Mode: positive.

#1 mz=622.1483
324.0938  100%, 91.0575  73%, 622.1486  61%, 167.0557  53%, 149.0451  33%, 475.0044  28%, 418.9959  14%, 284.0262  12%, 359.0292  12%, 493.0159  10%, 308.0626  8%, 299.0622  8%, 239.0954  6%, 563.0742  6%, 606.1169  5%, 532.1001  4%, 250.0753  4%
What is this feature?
No confident match or formula. Elutes at 10.6 min.

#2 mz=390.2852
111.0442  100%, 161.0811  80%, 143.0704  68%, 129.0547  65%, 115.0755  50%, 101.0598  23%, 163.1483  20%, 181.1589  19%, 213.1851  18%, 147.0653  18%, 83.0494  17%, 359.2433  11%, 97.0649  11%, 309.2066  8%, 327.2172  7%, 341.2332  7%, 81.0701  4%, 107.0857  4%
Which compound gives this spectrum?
The ion is C20H40NO6+. Likely class: Fatty Acyls. (p = 1.00). Elutes at 10.9 min.
Peaks:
  m/z 359.2433 C19H35O6+ (CH5N lost)
  m/z 341.2332 C19H33O5+ (CH7NO lost)
  m/z 327.2172 C18H31O5+ (C2H9NO lost)
  m/z 309.2066 C18H29O4+ (C2H11NO2 lost)
  m/z 213.1851 C13H25O2+ (C7H15NO4 lost)
  m/z 181.1589 C12H21O+
  m/z 163.1483 C12H19+
  m/z 161.0811 C7H13O4+
  m/z 147.0653 C6H11O4+
  m/z 143.0704 C7H11O3+
  m/z 129.0547 C6H9O3+
  m/z 115.0755 C6H11O2+
  m/z 111.0442 C6H7O2+
  m/z 107.0857 C8H11+
  m/z 101.0598 C5H9O2+
  m/z 97.0649 C6H9O+
  m/z 83.0494 C5H7O+
  m/z 81.0701 C6H9+

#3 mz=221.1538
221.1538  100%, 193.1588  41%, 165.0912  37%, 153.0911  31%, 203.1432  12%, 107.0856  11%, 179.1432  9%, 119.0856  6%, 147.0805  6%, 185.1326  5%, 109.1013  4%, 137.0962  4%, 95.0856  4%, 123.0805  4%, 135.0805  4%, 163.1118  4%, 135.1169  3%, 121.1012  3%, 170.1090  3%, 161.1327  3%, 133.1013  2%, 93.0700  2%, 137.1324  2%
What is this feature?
The ion is C14H21O2+. (p = 1.00). Elutes at 10.6 min.
Peaks:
  m/z 221.1538 precursor
  m/z 203.1432 C14H19O+ (H2O lost)
  m/z 193.1588 C13H21O+ (CO lost)
  m/z 185.1326 C14H17+ (2 H2O lost)
  m/z 179.1432 C12H19O+ (C2H2O lost)
  m/z 165.0912 C10H13O2+ (C4H8 lost)
  m/z 163.1118 C11H15O+ (C3H6O lost)
  m/z 161.1327 C12H17+ (C2H4O2 lost)
  m/z 153.0911 C9H13O2+ (C5H8 lost)
  m/z 147.0805 C10H11O+ (C4H10O lost)
  m/z 137.1324 C10H17+ (C4H4O2 lost)
  m/z 137.0962 C9H13O+ (C5H8O lost)
  m/z 135.1169 C10H15+ (C4H6O2 lost)
  m/z 135.0805 C9H11O+ (C5H10O lost)
  m/z 133.1013 C10H13+ (C4H8O2 lost)
  m/z 123.0805 C8H11O+ (C6H10O lost)
  m/z 121.1012 C9H13+ (C5H8O2 lost)
  m/z 119.0856 C9H11+ (C5H10O2 lost)
  m/z 109.1013 C8H13+ (C6H8O2 lost)
  m/z 107.0856 C8H11+ (C6H10O2 lost)
  m/z 95.0856 C7H11+ (C7H10O2 lost)
  m/z 93.0700 C7H9+ (C7H12O2 lost)

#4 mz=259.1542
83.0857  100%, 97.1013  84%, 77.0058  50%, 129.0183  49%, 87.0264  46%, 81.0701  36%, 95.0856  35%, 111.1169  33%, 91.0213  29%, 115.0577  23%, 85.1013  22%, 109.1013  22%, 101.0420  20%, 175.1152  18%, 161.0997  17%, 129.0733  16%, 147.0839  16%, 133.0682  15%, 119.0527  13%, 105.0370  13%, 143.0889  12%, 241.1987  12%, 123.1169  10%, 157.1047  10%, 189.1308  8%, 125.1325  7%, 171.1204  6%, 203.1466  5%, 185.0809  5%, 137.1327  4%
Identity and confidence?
C13H23O5+; most likely C13H22O5 as [M+H]+. No structure assigned. (p = 0.98). Elutes at 10.6 min.
Peaks:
  m/z 185.0809 C9H13O4+ (C4H10O lost)
  m/z 137.1327 C10H17+ (C3H6O5 lost)
  m/z 129.0183 C5H5O4+ (C8H18O lost)
  m/z 125.1325 C9H17+ (C4H6O5 lost)
  m/z 123.1169 C9H15+ (C4H8O5 lost)
  m/z 111.1169 C8H15+ (C5H8O5 lost)
  m/z 109.1013 C8H13+ (C5H10O5 lost)
  m/z 97.1013 C7H13+ (C6H10O5 lost)
  m/z 95.0856 C7H11+ (C6H12O5 lost)
  m/z 85.1013 C6H13+ (C7H10O5 lost)
  m/z 83.0857 C6H11+ (C7H12O5 lost)
  m/z 81.0701 C6H9+ (C7H14O5 lost)

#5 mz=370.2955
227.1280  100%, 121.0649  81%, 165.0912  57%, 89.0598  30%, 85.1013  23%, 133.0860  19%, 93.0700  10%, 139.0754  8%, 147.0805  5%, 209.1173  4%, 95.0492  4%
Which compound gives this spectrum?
C21H40NO4+; most likely C21H36O4 as [M+NH4]+. No structure assigned. (p = 0.99). Elutes at 10.8 min.
Peaks:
  m/z 227.1280 C12H19O4+ (C9H21N lost)
  m/z 165.0912 C10H13O2+
  m/z 147.0805 C10H11O+
  m/z 139.0754 C8H11O2+
  m/z 121.0649 C8H9O+
  m/z 95.0492 C6H7O+
  m/z 93.0700 C7H9+
  m/z 85.1013 C6H13+
Chance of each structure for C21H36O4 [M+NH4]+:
  CCCCCCC(C)(C)c1ccc(OCCOCCOCCO)cc1, p=29%
  other, p=71%

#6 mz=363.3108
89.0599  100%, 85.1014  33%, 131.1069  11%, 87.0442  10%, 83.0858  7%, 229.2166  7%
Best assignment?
C20H43O5+; most likely C20H42O5 as [M+H]+. No structure assigned. Likely class: Organooxygen compounds. (p = 0.99). Elutes at 10.9 min.
Peaks:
  m/z 229.2166 C14H29O2+ (C6H14O3 lost)
  m/z 131.1069 C7H15O2+
  m/z 87.0442 C4H7O2+
  m/z 85.1014 C6H13+
  m/z 83.0858 C6H11+

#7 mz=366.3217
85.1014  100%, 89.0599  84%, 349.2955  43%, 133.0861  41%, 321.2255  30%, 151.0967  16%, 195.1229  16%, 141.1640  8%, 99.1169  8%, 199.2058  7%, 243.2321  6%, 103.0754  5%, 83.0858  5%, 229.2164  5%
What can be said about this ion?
C19H44NO5+; most likely C19H40O5 as [M+NH4]+. No structure assigned. (p = 0.98). Elutes at 10.7 min.
Peaks:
  m/z 349.2955 C19H41O5+ (NH3 lost)
  m/z 199.2058 C13H27O+ (C6H17NO4 lost)
  m/z 195.1229 C8H19O5+ (C11H25N lost)
  m/z 151.0967 C6H15O4+
  m/z 141.1640 C10H21+
  m/z 103.0754 C5H11O2+
  m/z 99.1169 C7H15+
  m/z 85.1014 C6H13+
  m/z 83.0858 C6H11+

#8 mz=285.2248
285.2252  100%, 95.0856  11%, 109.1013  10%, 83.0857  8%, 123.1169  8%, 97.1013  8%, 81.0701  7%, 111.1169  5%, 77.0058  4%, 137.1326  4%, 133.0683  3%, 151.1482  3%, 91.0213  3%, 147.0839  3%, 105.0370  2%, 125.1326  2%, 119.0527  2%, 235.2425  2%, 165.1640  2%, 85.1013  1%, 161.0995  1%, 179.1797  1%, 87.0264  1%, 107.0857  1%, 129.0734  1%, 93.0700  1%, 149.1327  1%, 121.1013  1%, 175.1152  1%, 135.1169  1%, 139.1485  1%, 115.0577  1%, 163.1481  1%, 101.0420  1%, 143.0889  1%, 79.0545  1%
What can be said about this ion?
C17H33OS+; most likely C17H32OS as [M+H]+. No structure assigned. (p = 0.91). Elutes at 10.7 min.
Peaks:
  m/z 285.2252 precursor
  m/z 235.2425 C17H31+ (H2OS lost)
  m/z 179.1797 C13H23+ (C4H10OS lost)
  m/z 175.1152 C9H19OS+ (C8H14 lost)
  m/z 165.1640 C12H21+ (C5H12OS lost)
  m/z 163.1481 C12H19+ (C5H14OS lost)
  m/z 161.0995 C8H17OS+ (C9H16 lost)
  m/z 151.1482 C11H19+ (C6H14OS lost)
  m/z 149.1327 C11H17+ (C6H16OS lost)
  m/z 147.0839 C7H15OS+ (C10H18 lost)
  m/z 143.0889 C8H15S+ (C9H18O lost)
  m/z 139.1485 C10H19+ (C7H14OS lost)
  m/z 137.1326 C10H17+ (C7H16OS lost)
  m/z 135.1169 C10H15+ (C7H18OS lost)
  m/z 133.0683 C6H13OS+ (C11H20 lost)
  m/z 129.0734 C7H13S+ (C10H20O lost)
  m/z 125.1326 C9H17+ (C8H16OS lost)
  m/z 123.1169 C9H15+ (C8H18OS lost)
  m/z 121.1013 C9H13+ (C8H20OS lost)
  m/z 119.0527 C5H11OS+ (C12H22 lost)
  m/z 115.0577 C6H11S+ (C11H22O lost)
  m/z 111.1169 C8H15+ (C9H18OS lost)
  m/z 109.1013 C8H13+ (C9H20OS lost)
  m/z 107.0857 C8H11+ (C9H22OS lost)
  m/z 105.0370 C4H9OS+ (C13H24 lost)
  m/z 101.0420 C5H9S+ (C12H24O lost)
  m/z 97.1013 C7H13+ (C10H20OS lost)
  m/z 95.0856 C7H11+ (C10H22OS lost)
  m/z 93.0700 C7H9+ (C10H24OS lost)
  m/z 91.0213 C3H7OS+ (C14H26 lost)
  m/z 87.0264 C4H7S+ (C13H26O lost)
  m/z 85.1013 C6H13+
  m/z 83.0857 C6H11+
  m/z 81.0701 C6H9+
  m/z 79.0545 C6H7+
  m/z 77.0058 C2H5OS+

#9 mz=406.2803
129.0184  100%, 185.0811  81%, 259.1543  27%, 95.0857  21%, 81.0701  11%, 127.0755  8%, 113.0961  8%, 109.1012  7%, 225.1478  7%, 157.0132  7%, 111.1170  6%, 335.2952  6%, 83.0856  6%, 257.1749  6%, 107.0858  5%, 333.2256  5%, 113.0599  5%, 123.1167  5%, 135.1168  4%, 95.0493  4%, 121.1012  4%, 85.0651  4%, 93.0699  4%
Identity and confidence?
C20H40NO7+; most likely C20H36O7 as [M+NH4]+. No structure assigned. Likely class: Carboxylic acids and derivatives. (p = 0.93). Elutes at 10.7 min.
Peaks:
  m/z 259.1543 C13H23O5+ (C7H17NO2 lost)
  m/z 257.1749 C14H25O4+ (C6H15NO3 lost)
  m/z 185.0811 C9H13O4+
  m/z 157.0132 C6H5O5+
  m/z 135.1168 C10H15+
  m/z 129.0184 C5H5O4+
  m/z 127.0755 C7H11O2+
  m/z 123.1167 C9H15+
  m/z 121.1012 C9H13+
  m/z 113.0961 C7H13O+
  m/z 113.0599 C6H9O2+
  m/z 111.1170 C8H15+
  m/z 109.1012 C8H13+
  m/z 107.0858 C8H11+
  m/z 95.0857 C7H11+
  m/z 95.0493 C6H7O+
  m/z 93.0699 C7H9+
  m/z 85.0651 C5H9O+
  m/z 83.0856 C6H11+
  m/z 81.0701 C6H9+
Chance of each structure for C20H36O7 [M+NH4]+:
  CCCCCCOC(=O)C(O)(CC(=O)OCCCC)CC(=O)OCCCC, p=28%
  CCCCCCOC(=O)CC(O)(CC(=O)OCCCC)C(=O)OCCCC (in silico), p=15%
  tributyl 2-ethoxypropane-1,2,3-tricarboxylate, CCCCOC(=O)CC(CC(=O)OCCCC)(OCC)C(=O)OCCCC, p=4%
  other, p=53%

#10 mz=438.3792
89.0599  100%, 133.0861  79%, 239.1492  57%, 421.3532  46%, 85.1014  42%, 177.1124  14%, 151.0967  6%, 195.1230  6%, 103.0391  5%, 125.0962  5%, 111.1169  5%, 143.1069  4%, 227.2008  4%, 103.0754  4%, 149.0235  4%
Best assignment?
C23H52NO6+; most likely C23H48O6 as [M+NH4]+. No structure assigned. (p = 0.98). Elutes at 10.9 min.
Peaks:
  m/z 421.3532 C23H49O6+ (NH3 lost)
  m/z 239.1492 C10H23O6+ (C13H29N lost)
  m/z 227.2008 C14H27O2+
  m/z 195.1230 C8H19O5+
  m/z 151.0967 C6H15O4+
  m/z 143.1069 C8H15O2+
  m/z 125.0962 C8H13O+
  m/z 111.1169 C8H15+
  m/z 103.0754 C5H11O2+
  m/z 103.0391 C4H7O3+
  m/z 85.1014 C6H13+
Chance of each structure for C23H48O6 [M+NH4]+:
  2-[2-[2-[2-(2-tridecoxyethoxy)ethoxy]ethoxy]ethoxy]ethanol, CCCCCCCCCCCCCOCCOCCOCCOCCOCCO, p=30%
  other, p=70%

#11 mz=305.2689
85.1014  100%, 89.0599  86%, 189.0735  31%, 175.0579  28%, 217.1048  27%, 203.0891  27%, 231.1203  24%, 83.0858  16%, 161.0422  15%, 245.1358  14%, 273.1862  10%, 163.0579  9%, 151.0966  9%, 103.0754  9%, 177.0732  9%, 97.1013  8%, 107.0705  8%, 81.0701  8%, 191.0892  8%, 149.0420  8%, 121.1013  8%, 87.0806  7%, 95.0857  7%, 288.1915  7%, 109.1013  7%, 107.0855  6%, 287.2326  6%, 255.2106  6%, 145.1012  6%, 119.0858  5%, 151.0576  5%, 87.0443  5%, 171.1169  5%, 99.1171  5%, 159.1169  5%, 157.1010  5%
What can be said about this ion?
C17H37O4+; most likely C17H36O4 as [M+H]+. No structure assigned. (p = 0.97). Elutes at 10.8 min.
Peaks:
  m/z 151.0966 C6H15O4+ (C11H22 lost)
  m/z 121.1013 C9H13+ (C8H24O4 lost)
  m/z 119.0858 C9H11+ (C8H26O4 lost)
  m/z 109.1013 C8H13+ (C9H24O4 lost)
  m/z 107.0855 C8H11+ (C9H26O4 lost)
  m/z 107.0705 C4H11O3+ (C13H26O lost)
  m/z 103.0754 C5H11O2+
  m/z 99.1171 C7H15+
  m/z 97.1013 C7H13+
  m/z 95.0857 C7H11+
  m/z 87.0806 C5H11O+
  m/z 87.0443 C4H7O2+
  m/z 85.1014 C6H13+
  m/z 83.0858 C6H11+
  m/z 81.0701 C6H9+

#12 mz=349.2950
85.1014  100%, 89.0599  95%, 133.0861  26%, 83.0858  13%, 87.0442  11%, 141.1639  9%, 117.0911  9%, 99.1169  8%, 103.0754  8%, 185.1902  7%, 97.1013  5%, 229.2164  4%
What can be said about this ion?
The ion is C19H41O5+. Likely class: Organooxygen compounds. (p = 1.00). Elutes at 10.7 min.
Peaks:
  m/z 229.2164 C14H29O2+ (C5H12O3 lost)
  m/z 185.1902 C12H25O+ (C7H16O4 lost)
  m/z 141.1639 C10H21+
  m/z 117.0911 C6H13O2+
  m/z 103.0754 C5H11O2+
  m/z 99.1169 C7H15+
  m/z 97.1013 C7H13+
  m/z 87.0442 C4H7O2+
  m/z 85.1014 C6H13+
  m/z 83.0858 C6H11+

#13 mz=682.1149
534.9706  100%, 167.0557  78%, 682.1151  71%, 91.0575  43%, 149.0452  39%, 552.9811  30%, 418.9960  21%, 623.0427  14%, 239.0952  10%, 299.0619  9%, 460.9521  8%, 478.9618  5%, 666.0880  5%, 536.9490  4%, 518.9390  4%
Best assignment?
No annotation. Elutes at 10.6 min.

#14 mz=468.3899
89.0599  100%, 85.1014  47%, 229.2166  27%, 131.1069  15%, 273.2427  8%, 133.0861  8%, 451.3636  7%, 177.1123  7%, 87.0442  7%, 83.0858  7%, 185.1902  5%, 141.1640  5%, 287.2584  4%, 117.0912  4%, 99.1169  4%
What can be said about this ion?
C24H54NO7+; most likely C24H50O7 as [M+NH4]+. No structure assigned. Likely class: Organooxygen compounds. (p = 0.99). Elutes at 10.8 min.
Peaks:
  m/z 451.3636 C24H51O7+ (NH3 lost)
  m/z 229.2166 C14H29O2+
  m/z 185.1902 C12H25O+
  m/z 141.1640 C10H21+
  m/z 131.1069 C7H15O2+
  m/z 117.0912 C6H13O2+
  m/z 99.1169 C7H15+
  m/z 87.0442 C4H7O2+
  m/z 85.1014 C6H13+
  m/z 83.0858 C6H11+

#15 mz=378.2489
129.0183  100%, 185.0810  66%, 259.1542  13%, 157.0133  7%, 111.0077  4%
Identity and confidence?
Tributyl citrate, C18H32O7, [M+NH4]+, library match (level 2). SMILES CCCCOC(=O)CC(O)(CC(=O)OCCCC)C(=O)OCCCC. Elutes at 10.6 min.
Peaks:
  m/z 259.1542 C13H23O5+ (C5H13NO2 lost)
  m/z 185.0810 C9H13O4+ (C9H23NO3 lost)
  m/z 157.0133 C6H5O5+
  m/z 129.0183 C5H5O4+
  m/z 111.0077 C5H3O3+

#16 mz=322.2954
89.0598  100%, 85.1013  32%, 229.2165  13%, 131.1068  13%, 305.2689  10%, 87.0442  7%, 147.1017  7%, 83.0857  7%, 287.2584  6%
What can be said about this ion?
C17H40NO4+; most likely C17H36O4 as [M+NH4]+. No structure assigned. Likely class: Organooxygen compounds. (p = 0.99). Elutes at 10.7 min.
Peaks:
  m/z 305.2689 C17H37O4+ (NH3 lost)
  m/z 287.2584 C17H35O3+ (H2O + NH3 lost)
  m/z 229.2165 C14H29O2+ (C3H11NO2 lost)
  m/z 147.1017 C7H15O3+ (C10H25NO lost)
  m/z 131.1068 C7H15O2+ (C10H25NO2 lost)
  m/z 87.0442 C4H7O2+
  m/z 85.1013 C6H13+
  m/z 83.0857 C6H11+
Chance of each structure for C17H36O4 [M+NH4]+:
  CCCCCCCCCCOCCOCCOCC(C)O (in silico), p=16%
  other, p=84%

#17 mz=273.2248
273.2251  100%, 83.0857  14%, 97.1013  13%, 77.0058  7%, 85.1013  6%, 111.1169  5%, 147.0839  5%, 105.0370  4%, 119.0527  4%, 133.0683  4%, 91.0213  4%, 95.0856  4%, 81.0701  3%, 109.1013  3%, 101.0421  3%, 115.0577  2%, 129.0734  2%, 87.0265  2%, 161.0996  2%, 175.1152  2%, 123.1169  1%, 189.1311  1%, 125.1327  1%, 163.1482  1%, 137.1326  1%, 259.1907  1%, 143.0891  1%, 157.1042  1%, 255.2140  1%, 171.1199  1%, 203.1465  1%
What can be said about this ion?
C16H33OS+; most likely C16H32OS as [M+H]+. No structure assigned. (p = 0.90). Elutes at 10.7 min.
Peaks:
  m/z 273.2251 precursor
  m/z 255.2140 C16H31S+ (H2O lost)
  m/z 203.1465 C11H23OS+ (C5H10 lost)
  m/z 189.1311 C10H21OS+ (C6H12 lost)
  m/z 175.1152 C9H19OS+ (C7H14 lost)
  m/z 171.1199 C10H19S+ (C6H14O lost)
  m/z 161.0996 C8H17OS+ (C8H16 lost)
  m/z 157.1042 C9H17S+ (C7H16O lost)
  m/z 147.0839 C7H15OS+ (C9H18 lost)
  m/z 143.0891 C8H15S+ (C8H18O lost)
  m/z 137.1326 C10H17+ (C6H16OS lost)
  m/z 133.0683 C6H13OS+ (C10H20 lost)
  m/z 129.0734 C7H13S+ (C9H20O lost)
  m/z 125.1327 C9H17+ (C7H16OS lost)
  m/z 123.1169 C9H15+ (C7H18OS lost)
  m/z 119.0527 C5H11OS+ (C11H22 lost)
  m/z 115.0577 C6H11S+ (C10H22O lost)
  m/z 111.1169 C8H15+ (C8H18OS lost)
  m/z 109.1013 C8H13+ (C8H20OS lost)
  m/z 105.0370 C4H9OS+ (C12H24 lost)
  m/z 101.0421 C5H9S+ (C11H24O lost)
  m/z 97.1013 C7H13+ (C9H20OS lost)
  m/z 95.0856 C7H11+ (C9H22OS lost)
  m/z 91.0213 C3H7OS+ (C13H26 lost)
  m/z 87.0265 C4H7S+ (C12H26O lost)
  m/z 85.1013 C6H13+ (C10H20OS lost)
  m/z 83.0857 C6H11+ (C10H22OS lost)
  m/z 81.0701 C6H9+ (C10H24OS lost)
  m/z 77.0058 C2H5OS+ (C14H28 lost)

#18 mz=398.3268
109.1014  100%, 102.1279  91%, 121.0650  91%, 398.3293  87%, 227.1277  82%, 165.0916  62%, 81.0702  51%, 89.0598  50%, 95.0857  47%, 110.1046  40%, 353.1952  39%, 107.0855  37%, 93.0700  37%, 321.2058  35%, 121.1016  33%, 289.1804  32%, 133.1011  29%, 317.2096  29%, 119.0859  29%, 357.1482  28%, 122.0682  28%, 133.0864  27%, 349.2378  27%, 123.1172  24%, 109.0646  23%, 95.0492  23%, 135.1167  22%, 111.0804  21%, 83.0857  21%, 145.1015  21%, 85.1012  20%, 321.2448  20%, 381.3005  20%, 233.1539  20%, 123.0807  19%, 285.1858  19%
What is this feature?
The ion is C23H44NO4+. (p = 0.97). Elutes at 10.8 min.
Peaks:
  m/z 398.3293 precursor
  m/z 381.3005 C23H41O4+ (NH3 lost)
  m/z 227.1277 C12H19O4+ (C11H25N lost)
  m/z 165.0916 C10H13O2+
  m/z 145.1015 C11H13+
  m/z 135.1167 C10H15+
  m/z 133.1011 C10H13+
  m/z 123.1172 C9H15+
  m/z 123.0807 C8H11O+
  m/z 121.1016 C9H13+
  m/z 121.0650 C8H9O+
  m/z 119.0859 C9H11+
  m/z 111.0804 C7H11O+
  m/z 109.1014 C8H13+
  m/z 109.0646 C7H9O+
  m/z 107.0855 C8H11+
  m/z 95.0857 C7H11+
  m/z 95.0492 C6H7O+
  m/z 93.0700 C7H9+
  m/z 85.1012 C6H13+
  m/z 83.0857 C6H11+
  m/z 81.0702 C6H9+

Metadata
Source given for the study: environmental samples
MS platform: Q Exactive
Study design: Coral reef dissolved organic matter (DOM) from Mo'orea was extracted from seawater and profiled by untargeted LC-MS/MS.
Setting: coral reef, Mo'orea
Method: Q Exactive LC-MS/MS, PPL extract
Material: seawater DOM (PPL extract)
Dataset: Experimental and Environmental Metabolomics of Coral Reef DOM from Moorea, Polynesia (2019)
